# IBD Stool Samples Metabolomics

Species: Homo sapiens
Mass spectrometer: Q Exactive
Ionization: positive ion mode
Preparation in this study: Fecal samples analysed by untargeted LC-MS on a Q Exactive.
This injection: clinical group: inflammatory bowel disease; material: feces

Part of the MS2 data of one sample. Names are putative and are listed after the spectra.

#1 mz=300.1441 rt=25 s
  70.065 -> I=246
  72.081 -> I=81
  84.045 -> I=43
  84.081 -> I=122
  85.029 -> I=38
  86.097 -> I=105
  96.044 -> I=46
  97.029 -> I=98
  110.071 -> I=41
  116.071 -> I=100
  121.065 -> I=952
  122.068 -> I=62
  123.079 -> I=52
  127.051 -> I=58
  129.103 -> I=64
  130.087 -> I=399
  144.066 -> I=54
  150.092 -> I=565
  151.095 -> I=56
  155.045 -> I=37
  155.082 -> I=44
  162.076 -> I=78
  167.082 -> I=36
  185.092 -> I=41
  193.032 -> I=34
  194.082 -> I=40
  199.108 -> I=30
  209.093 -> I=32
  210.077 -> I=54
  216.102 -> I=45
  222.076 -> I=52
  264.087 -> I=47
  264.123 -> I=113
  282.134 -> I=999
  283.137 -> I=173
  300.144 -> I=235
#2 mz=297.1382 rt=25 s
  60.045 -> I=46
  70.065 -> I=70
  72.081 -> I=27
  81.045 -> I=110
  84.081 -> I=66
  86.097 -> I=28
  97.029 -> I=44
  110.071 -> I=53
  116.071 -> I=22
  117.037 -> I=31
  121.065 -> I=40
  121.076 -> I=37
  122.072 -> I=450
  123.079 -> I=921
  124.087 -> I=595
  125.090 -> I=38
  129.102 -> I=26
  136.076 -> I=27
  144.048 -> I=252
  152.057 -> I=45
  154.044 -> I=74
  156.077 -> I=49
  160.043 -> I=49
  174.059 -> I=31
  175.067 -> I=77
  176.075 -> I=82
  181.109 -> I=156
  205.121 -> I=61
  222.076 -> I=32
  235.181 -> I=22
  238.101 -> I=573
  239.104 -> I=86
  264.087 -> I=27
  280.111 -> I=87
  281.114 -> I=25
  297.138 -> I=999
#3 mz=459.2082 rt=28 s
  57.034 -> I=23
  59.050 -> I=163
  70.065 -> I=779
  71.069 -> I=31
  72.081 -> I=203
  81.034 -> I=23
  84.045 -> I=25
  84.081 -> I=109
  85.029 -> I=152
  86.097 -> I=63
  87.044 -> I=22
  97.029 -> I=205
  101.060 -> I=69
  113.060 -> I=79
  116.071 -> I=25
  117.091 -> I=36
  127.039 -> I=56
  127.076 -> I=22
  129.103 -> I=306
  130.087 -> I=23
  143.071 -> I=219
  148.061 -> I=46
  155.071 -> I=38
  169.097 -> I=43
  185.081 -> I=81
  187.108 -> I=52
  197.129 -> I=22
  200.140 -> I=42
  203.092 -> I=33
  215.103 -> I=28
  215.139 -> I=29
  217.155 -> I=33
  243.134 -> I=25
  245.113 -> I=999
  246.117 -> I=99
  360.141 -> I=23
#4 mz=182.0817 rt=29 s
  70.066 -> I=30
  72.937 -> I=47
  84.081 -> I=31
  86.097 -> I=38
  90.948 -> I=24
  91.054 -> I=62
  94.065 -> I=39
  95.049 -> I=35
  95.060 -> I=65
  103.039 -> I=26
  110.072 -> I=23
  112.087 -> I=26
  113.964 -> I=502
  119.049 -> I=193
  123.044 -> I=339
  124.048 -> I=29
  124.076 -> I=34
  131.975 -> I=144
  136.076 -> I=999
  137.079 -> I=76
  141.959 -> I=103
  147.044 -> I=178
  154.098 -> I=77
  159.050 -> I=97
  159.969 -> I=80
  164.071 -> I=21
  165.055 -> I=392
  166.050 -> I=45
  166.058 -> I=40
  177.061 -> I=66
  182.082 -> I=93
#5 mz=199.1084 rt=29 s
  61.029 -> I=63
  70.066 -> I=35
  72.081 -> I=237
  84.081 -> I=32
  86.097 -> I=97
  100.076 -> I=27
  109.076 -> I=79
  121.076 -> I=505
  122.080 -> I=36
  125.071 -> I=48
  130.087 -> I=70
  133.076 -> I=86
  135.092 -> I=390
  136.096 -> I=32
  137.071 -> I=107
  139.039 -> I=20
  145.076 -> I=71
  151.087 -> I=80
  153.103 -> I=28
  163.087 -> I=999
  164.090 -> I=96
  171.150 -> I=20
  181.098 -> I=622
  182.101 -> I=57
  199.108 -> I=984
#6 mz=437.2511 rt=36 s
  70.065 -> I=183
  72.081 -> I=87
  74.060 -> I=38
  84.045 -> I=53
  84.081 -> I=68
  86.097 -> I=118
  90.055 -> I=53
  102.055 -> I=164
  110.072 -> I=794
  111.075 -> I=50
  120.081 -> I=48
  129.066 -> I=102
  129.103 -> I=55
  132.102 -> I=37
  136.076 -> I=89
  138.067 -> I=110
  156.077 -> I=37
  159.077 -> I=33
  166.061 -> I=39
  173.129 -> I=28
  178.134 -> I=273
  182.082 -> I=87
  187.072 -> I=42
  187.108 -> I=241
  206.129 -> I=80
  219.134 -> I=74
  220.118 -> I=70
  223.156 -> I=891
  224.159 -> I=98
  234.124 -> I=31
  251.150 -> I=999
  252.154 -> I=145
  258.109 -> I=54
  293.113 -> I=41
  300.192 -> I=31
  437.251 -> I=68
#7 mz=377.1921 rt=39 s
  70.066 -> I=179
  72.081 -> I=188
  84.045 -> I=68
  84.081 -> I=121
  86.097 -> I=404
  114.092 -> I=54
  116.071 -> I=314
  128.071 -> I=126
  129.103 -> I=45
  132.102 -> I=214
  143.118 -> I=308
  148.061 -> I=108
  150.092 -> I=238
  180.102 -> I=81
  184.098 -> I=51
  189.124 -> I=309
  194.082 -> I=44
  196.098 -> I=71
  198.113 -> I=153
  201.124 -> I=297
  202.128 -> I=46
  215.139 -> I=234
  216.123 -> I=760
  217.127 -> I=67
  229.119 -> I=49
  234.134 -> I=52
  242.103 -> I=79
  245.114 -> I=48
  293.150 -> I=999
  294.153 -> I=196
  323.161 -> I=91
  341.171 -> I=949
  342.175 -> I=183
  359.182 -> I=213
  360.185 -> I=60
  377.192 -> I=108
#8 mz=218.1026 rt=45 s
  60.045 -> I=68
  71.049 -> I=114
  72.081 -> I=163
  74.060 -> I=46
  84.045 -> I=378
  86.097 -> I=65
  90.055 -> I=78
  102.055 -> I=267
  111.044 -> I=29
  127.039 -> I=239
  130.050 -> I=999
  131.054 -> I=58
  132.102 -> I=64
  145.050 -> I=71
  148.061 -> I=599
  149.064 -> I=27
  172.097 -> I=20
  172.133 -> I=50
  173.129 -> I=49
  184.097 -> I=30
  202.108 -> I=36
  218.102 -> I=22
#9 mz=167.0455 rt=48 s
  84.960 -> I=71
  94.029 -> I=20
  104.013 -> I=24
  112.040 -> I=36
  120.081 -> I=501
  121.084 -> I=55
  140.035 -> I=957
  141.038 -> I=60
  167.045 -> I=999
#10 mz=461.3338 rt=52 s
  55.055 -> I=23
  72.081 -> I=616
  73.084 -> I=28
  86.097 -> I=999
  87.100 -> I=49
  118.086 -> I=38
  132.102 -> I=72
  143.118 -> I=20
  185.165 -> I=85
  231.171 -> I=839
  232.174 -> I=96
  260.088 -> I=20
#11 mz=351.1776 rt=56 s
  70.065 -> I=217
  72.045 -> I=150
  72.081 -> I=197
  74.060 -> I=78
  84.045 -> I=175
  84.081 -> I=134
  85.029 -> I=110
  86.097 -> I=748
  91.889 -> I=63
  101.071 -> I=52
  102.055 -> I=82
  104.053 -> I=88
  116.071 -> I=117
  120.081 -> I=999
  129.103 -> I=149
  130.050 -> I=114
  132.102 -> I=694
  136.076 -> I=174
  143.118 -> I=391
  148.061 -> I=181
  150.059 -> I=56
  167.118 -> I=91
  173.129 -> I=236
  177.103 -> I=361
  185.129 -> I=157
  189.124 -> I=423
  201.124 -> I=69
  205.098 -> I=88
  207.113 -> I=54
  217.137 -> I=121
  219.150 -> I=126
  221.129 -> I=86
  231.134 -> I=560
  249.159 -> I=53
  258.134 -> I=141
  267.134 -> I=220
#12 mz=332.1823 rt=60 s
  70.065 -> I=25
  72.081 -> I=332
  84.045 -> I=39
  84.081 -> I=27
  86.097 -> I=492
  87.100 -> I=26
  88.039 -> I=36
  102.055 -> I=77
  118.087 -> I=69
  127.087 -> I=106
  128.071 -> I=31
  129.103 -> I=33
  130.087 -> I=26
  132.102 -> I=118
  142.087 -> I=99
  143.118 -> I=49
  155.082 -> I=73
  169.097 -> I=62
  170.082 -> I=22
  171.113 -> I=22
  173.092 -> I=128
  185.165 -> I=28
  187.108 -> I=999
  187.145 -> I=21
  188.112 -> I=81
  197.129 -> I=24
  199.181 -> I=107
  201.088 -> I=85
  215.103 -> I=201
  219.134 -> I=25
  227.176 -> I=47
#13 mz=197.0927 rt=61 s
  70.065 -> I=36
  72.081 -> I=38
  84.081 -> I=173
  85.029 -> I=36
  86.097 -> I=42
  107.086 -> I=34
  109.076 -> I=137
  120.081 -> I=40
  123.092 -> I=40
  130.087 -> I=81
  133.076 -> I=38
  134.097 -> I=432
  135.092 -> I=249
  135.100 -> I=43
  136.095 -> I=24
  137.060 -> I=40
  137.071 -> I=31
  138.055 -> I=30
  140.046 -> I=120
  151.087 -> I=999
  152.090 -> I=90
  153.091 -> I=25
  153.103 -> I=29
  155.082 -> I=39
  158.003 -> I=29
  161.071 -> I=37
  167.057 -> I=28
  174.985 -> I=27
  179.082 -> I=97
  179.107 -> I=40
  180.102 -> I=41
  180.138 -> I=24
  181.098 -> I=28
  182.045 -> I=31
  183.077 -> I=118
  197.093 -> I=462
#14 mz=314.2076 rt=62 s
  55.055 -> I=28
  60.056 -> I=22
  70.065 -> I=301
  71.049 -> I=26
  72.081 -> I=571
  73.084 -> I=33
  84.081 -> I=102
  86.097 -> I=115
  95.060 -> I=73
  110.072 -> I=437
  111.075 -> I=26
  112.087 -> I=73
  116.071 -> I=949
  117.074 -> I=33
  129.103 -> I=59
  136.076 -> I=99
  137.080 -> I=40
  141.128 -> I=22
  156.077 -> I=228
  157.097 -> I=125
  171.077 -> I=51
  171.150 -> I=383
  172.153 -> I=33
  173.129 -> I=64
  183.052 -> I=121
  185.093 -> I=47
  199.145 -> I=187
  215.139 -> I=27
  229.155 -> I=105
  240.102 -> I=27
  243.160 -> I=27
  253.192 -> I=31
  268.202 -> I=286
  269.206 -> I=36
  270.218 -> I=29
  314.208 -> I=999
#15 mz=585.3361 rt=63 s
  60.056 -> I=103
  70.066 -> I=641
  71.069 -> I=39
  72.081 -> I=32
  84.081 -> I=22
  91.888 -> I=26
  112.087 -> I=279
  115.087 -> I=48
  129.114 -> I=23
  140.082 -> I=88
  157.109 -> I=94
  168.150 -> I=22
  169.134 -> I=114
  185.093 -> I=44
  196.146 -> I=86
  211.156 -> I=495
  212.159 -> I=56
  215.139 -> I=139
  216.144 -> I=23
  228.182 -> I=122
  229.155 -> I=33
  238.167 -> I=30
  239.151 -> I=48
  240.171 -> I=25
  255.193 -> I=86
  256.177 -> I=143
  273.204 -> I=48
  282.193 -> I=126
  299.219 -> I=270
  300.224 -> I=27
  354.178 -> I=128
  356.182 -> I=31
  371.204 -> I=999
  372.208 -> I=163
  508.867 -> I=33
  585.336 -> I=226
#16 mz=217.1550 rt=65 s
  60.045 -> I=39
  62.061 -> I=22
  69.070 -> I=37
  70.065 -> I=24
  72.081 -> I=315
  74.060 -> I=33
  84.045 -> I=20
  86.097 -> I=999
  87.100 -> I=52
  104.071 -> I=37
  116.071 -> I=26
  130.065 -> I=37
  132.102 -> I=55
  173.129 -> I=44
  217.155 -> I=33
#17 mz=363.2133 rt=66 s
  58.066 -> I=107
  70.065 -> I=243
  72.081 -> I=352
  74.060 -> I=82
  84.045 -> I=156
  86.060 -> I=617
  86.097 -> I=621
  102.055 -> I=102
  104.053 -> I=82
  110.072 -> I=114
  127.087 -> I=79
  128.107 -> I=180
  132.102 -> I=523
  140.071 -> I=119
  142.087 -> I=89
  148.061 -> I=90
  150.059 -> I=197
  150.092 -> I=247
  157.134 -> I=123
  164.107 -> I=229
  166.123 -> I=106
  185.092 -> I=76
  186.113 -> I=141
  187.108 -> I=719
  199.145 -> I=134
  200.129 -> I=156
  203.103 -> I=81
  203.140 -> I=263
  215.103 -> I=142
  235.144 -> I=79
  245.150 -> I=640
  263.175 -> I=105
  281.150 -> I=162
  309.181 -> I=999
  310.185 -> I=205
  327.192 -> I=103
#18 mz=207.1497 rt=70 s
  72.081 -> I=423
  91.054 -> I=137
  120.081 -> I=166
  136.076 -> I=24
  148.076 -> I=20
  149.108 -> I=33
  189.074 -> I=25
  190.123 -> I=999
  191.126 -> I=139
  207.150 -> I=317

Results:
1 (300.1441): Likely formula C14H21NO6 ([M+H]+, ion C14H22NO6+).
Chance of each structure for C14H21NO6 [M+H]+: 0.07 OCC1OC(O)(CNCCc2ccc(O)cc2)C(O)C1O (in silico); 0.07 O=C(CNCCc1ccc(O)cc1)C(O)C(O)C(O)CO (in silico); 0.86 other
Assigned peaks: 300.144 = C14H22NO6+ (precursor); 282.134 = C14H20NO5+; 264.123 = C14H18NO4+; 222.076 = C11H12NO4+; 216.102 = C13H14NO2+; 210.077 = C10H12NO4+; 194.082 = C10H12NO3+; 162.076 = C6H12NO4+; 150.092 = C9H12NO+; 144.066 = C6H10NO3+; 130.087 = C6H12NO2+; 121.065 = C8H9O+; 116.071 = C5H10NO2+; 97.029 = C5H5O2+; 96.044 = C5H6NO+; 86.097 = C5H12N+; 84.081 = C5H10N+; 84.045 = C4H6NO+; 72.081 = C4H10N+; 70.065 = C4H8N+
2 (297.1382): Best ion formula, uncertain: C13H21N4O2S+.
Assigned peaks: 297.138 = C13H21N4O2S+ (precursor); 238.101 = C11H16N3OS+; 181.109 = C8H13N4O+; 176.075 = C7H14NO2S+; 160.043 = C6H10NO2S+; 156.077 = C6H10N3O2+; 154.044 = C6H8N3S+; 144.048 = C6H10NOS+; 124.087 = C6H10N3+; 123.079 = C6H9N3+•; 122.072 = C6H8N3+; 121.076 = C7H9N2+; 121.065 = C8H9O+; 110.071 = C5H8N3+; 97.029 = C5H5O2+; 84.081 = C5H10N+; 81.045 = C4H5N2+; 70.065 = C4H8N+; 60.045 = C2H6NO+
3 (459.2082): Composition C19H31N4O9+; not identified further. Class: Polypeptides.
Assigned peaks: 245.113 = C10H17N2O5+; 200.140 = C9H18N3O2+; 187.108 = C8H15N2O3+; 185.081 = C9H13O4+; 169.097 = C8H13N2O2+; 148.061 = C5H10NO4+; 143.071 = C7H11O3+; 129.103 = C6H13N2O+; 127.039 = C6H7O3+; 113.060 = C6H9O2+; 101.060 = C5H9O2+; 97.029 = C5H5O2+; 86.097 = C5H12N+; 85.029 = C4H5O2+; 84.081 = C5H10N+; 72.081 = C4H10N+; 70.065 = C4H8N+; 59.050 = C3H7O+
4 (182.0817): Composition C9H12NO3+; not identified further. Class: Carboxylic acids and derivatives. May be an in-source fragment.
Assigned peaks: 182.082 = C9H12NO3+ (precursor); 166.050 = C8H8NO3+; 165.055 = C9H9O3+; 147.044 = C9H7O2+; 136.076 = C8H10NO+; 123.044 = C7H7O2+; 119.049 = C8H7O+; 91.054 = C7H7+
5 (199.1084): Likely formula C9H14N2O3 ([M+H]+, ion C9H15N2O3+).
Chance of each structure for C9H14N2O3 [M+H]+: 0.36 2-Methyl-3-(2',3',4'-trihydroxybutyl)pyrazine, Cc1nccnc1CC(O)C(O)CO; 0.13 4-(6-methylpyrazin-2-yl)butane-1,2,3-triol, Cc1cncc(CC(O)C(O)CO)n1; 0.51 other
Assigned peaks: 199.108 = C9H15N2O3+ (precursor); 181.098 = C9H13N2O2+; 163.087 = C9H11N2O+; 151.087 = C8H11N2O+; 145.076 = C9H9N2+; 137.071 = C7H9N2O+; 135.092 = C8H11N2+; 133.076 = C8H9N2+; 130.087 = C6H12NO2+; 125.071 = C6H9N2O+; 121.076 = C7H9N2+; 109.076 = C6H9N2+; 86.097 = C5H12N+; 72.081 = C4H10N+; 61.029 = C2H5O2+
6 (437.2511): Likely formula C20H32N6O5 ([M+H]+, ion C20H33N6O5+). Class: Polypeptides.
Chance of each structure for C20H32N6O5 [M+H]+: 0.09 CCC(C)C(NC(=O)C(N)Cc1cnc[nH]1)C(=O)N1CCCC1C(=O)NC(C)C(=O)O (in silico); 0.04 CC(C)CC(NC(=O)C(N)Cc1cnc[nH]1)C(=O)N1CCCC1C(=O)NC(C)C(=O)O (in silico); 0.87 other
Assigned peaks: 437.251 = C20H33N6O5+ (precursor); 293.113 = C14H17N2O5+; 258.109 = C10H16N3O5+; 251.150 = C12H19N4O2+; 223.156 = C11H19N4O+; 220.118 = C9H18NO5+; 219.134 = C9H19N2O4+; 206.129 = C11H16N3O+; 187.108 = C8H15N2O3+; 187.072 = C7H11N2O4+; 182.082 = C9H12NO3+; 178.134 = C10H16N3+; 138.067 = C6H8N3O+; 136.076 = C8H10NO+; 129.103 = C6H13N2O+; 129.066 = C5H9N2O2+; 120.081 = C8H10N+; 110.072 = C5H8N3+; 102.055 = C4H8NO2+; 90.055 = C3H8NO2+; 86.097 = C5H12N+; 84.081 = C5H10N+; 84.045 = C4H6NO+; 72.081 = C4H10N+; 70.065 = C4H8N+
7 (377.1921): Likely formula C16H28N2O8 ([M+H]+, ion C16H29N2O8+). Class: Carboxylic acids and derivatives.
Assigned peaks: 377.192 = C16H29N2O8+ (precursor); 359.182 = C16H27N2O7+; 341.171 = C16H25N2O6+; 323.161 = C16H23N2O5+; 293.150 = C15H21N2O4+; 245.114 = C10H17N2O5+; 242.103 = C11H16NO5+; 234.134 = C10H20NO5+; 229.119 = C10H17N2O4+; 216.123 = C10H18NO4+; 215.139 = C10H19N2O3+; 201.124 = C9H17N2O3+; 198.113 = C10H16NO3+; 196.098 = C10H14NO3+; 194.082 = C10H12NO3+; 189.124 = C8H17N2O3+; 184.098 = C9H14NO3+; 180.102 = C10H14NO2+; 150.092 = C9H12NO+; 148.061 = C5H10NO4+; 143.118 = C7H15N2O+; 132.102 = C6H14NO2+; 129.103 = C6H13N2O+; 128.071 = C6H10NO2+; 116.071 = C5H10NO2+; 114.092 = C6H12NO+; 86.097 = C5H12N+; 84.081 = C5H10N+; 84.045 = C4H6NO+; 72.081 = C4H10N+; 70.066 = C4H8N+
8 (218.1026): Likely formula C9H15NO5 ([M+H]+, ion C9H16NO5+). Class: Carboxylic acids and derivatives.
Chance of each structure for C9H15NO5 [M+H]+: 0.42 2-(butanoylamino)pentanedioic acid, CCCC(=O)NC(CCC(=O)O)C(=O)O; 0.58 other
Assigned peaks: 218.102 = C9H16NO5+ (precursor); 148.061 = C5H10NO4+; 145.050 = C6H9O4+; 132.102 = C6H14NO2+; 130.050 = C5H8NO3+; 127.039 = C6H7O3+; 102.055 = C4H8NO2+; 90.055 = C3H8NO2+; 86.097 = C5H12N+; 84.045 = C4H6NO+; 74.060 = C3H8NO+; 72.081 = C4H10N+; 71.049 = C4H7O+; 60.045 = C2H6NO+
9 (167.0455): Likely formula C7H6N2O3 ([M+H]+, ion C7H7N2O3+). Class: Pyridines and derivatives.
Assigned peaks: 167.045 = C7H7N2O3+ (precursor); 140.035 = C6H6NO3+
10 (461.3338): Composition C22H45N4O6+; not identified further. Class: Carboxylic acids and derivatives.
Assigned peaks: 231.171 = C11H23N2O3+; 185.165 = C10H21N2O+; 132.102 = C6H14NO2+; 86.097 = C5H12N+; 72.081 = C4H10N+
11 (351.1776): Likely formula C14H26N2O8 ([M+H]+, ion C14H27N2O8+). Class: Carboxylic acids and derivatives.
Assigned peaks: 267.134 = C13H19N2O4+; 258.134 = C12H20NO5+; 231.134 = C10H19N2O4+; 221.129 = C12H17N2O2+; 219.150 = C13H19N2O+; 207.113 = C11H15N2O2+; 205.098 = C11H13N2O2+; 201.124 = C9H17N2O3+; 189.124 = C8H17N2O3+; 185.129 = C9H17N2O2+; 177.103 = C10H13N2O+; 173.129 = C8H17N2O2+; 167.118 = C9H15N2O+; 148.061 = C5H10NO4+; 143.118 = C7H15N2O+; 136.076 = C8H10NO+; 132.102 = C6H14NO2+; 130.050 = C5H8NO3+; 129.103 = C6H13N2O+; 120.081 = C8H10N+; 116.071 = C5H10NO2+; 102.055 = C4H8NO2+; 101.071 = C4H9N2O+; 86.097 = C5H12N+; 85.029 = C4H5O2+; 84.081 = C5H10N+; 84.045 = C4H6NO+; 74.060 = C3H8NO+; 72.081 = C4H10N+; 72.045 = C3H6NO+; 70.065 = C4H8N+
12 (332.1823): Likely formula C14H25N3O6 ([M+H]+, ion C14H26N3O6+).
Chance of each structure for C14H25N3O6 [M+H]+: 0.15 Asp-Val-Val, CC(C)C(NC(=O)C(NC(=O)C(N)CC(=O)O)C(C)C)C(=O)O; 0.85 other
Assigned peaks: 227.176 = C12H23N2O2+; 215.103 = C9H15N2O4+; 201.088 = C8H13N2O4+; 199.181 = C11H23N2O+; 187.108 = C8H15N2O3+; 173.092 = C7H13N2O3+; 169.097 = C8H13N2O2+; 155.082 = C7H11N2O2+; 143.118 = C7H15N2O+; 142.087 = C7H12NO2+; 132.102 = C6H14NO2+; 127.087 = C6H11N2O+; 118.087 = C5H12NO2+; 102.055 = C4H8NO2+; 86.097 = C5H12N+; 72.081 = C4H10N+
13 (197.0927): Best ion formula, uncertain: C9H13N2O3+.
Assigned peaks: 197.093 = C9H13N2O3+ (precursor); 183.077 = C8H11N2O3+; 179.082 = C9H11N2O2+; 151.087 = C8H11N2O+; 135.092 = C8H11N2+; 130.087 = C6H12NO2+; 120.081 = C8H10N+; 109.076 = C6H9N2+; 84.081 = C5H10N+
14 (314.2076): Likely formula C15H27N3O4 ([M+H]+, ion C15H28N3O4+).
Chance of each structure for C15H27N3O4 [M+H]+: 0.16 Val-Val-Pro, CC(C)C(N)C(=O)NC(C(=O)N1CCCC1C(=O)O)C(C)C; 0.84 other
Assigned peaks: 314.208 = C15H28N3O4+ (precursor); 268.202 = C14H26N3O2+; 229.155 = C11H21N2O3+; 199.145 = C10H19N2O2+; 185.093 = C8H13N2O3+; 173.129 = C8H17N2O2+; 171.150 = C9H19N2O+; 171.077 = C7H11N2O3+; 157.097 = C7H13N2O2+; 156.077 = C6H10N3O2+; 136.076 = C8H10NO+; 129.103 = C6H13N2O+; 116.071 = C5H10NO2+; 112.087 = C5H10N3+; 110.072 = C5H8N3+; 95.060 = C5H7N2+; 86.097 = C5H12N+; 84.081 = C5H10N+; 72.081 = C4H10N+; 70.065 = C4H8N+
15 (585.3361): Likely formula C25H44N8O8 ([M+H]+, ion C25H45N8O8+). Class: Polypeptides.
Chance of each structure for C25H44N8O8 [M+H]+: 0.16 CC(C)C(NC(=O)C1CCCN1C(=O)C(CC(=O)O)NC(=O)C(NC(=O)C(N)CCCNC(=N)N)C(C)C)C(=O)O (in silico); 0.84 other
Assigned peaks: 585.336 = C25H45N8O8+ (precursor); 371.204 = C15H27N6O5+; 354.178 = C15H24N5O5+; 299.219 = C13H27N6O2+; 282.193 = C13H24N5O2+; 273.204 = C11H25N6O2+; 256.177 = C11H22N5O2+; 255.193 = C11H23N6O+; 239.151 = C11H19N4O2+; 228.182 = C10H22N5O+; 215.139 = C10H19N2O3+; 211.156 = C10H19N4O+; 196.146 = C10H18N3O+; 185.093 = C8H13N2O3+; 169.134 = C9H17N2O+; 157.109 = C6H13N4O+; 140.082 = C6H10N3O+; 115.087 = C5H11N2O+; 112.087 = C5H10N3+; 70.066 = C4H8N+
16 (217.1550): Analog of Leucylvaline (CC(C)CC(N)C(=O)NC(C(=O)O)C(C)C); mass difference -14.0157, -CH2. 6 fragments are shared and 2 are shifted. Likely C10H20N2O3, observed as [M+H]+. Likely change: one CH2 fewer (demethylated form or lower homolog). The scaffold is a hypothesis.
Assigned peaks: 217.155 = C10H21N2O3+ (precursor); 132.102 = C6H14NO2+; 116.071 = C5H10NO2+; 104.071 = C4H10NO2+; 86.097 = C5H12N+; 74.060 = C3H8NO+; 72.081 = C4H10N+; 70.065 = C4H8N+; 69.070 = C5H9+; 60.045 = C2H6NO+
17 (363.2133): Likely formula C16H30N2O7 ([M+H]+, ion C16H31N2O7+).
Assigned peaks: 327.192 = C16H27N2O5+; 309.181 = C16H25N2O4+; 281.150 = C14H21N2O4+; 263.175 = C15H23N2O2+; 245.150 = C11H21N2O4+; 235.144 = C13H19N2O2+; 215.103 = C9H15N2O4+; 203.140 = C9H19N2O3+; 203.103 = C8H15N2O4+; 200.129 = C10H18NO3+; 199.145 = C10H19N2O2+; 187.108 = C8H15N2O3+; 186.113 = C9H16NO3+; 185.092 = C8H13N2O3+; 166.123 = C10H16NO+; 164.107 = C10H14NO+; 157.134 = C8H17N2O+; 150.092 = C9H12NO+; 148.061 = C5H10NO4+; 142.087 = C7H12NO2+; 140.071 = C7H10NO2+; 132.102 = C6H14NO2+; 128.107 = C7H14NO+; 127.087 = C6H11N2O+; 102.055 = C4H8NO2+; 86.097 = C5H12N+; 86.060 = C4H8NO+; 84.045 = C4H6NO+; 74.060 = C3H8NO+; 72.081 = C4H10N+; 70.065 = C4H8N+; 58.066 = C3H8N+
18 (207.1497): Likely formula C12H18N2O ([M+H]+, ion C12H19N2O+). Class: Benzene and substituted derivatives.
Chance of each structure for C12H18N2O [M+H]+: 0.22 N-(4-aminobutyl)-2-phenylacetamide, NCCCCNC(=O)Cc1ccccc1 (in silico); 0.78 other
Assigned peaks: 207.150 = C12H19N2O+ (precursor); 190.123 = C12H16NO+; 120.081 = C8H10N+; 91.054 = C7H7+; 72.081 = C4H10N+
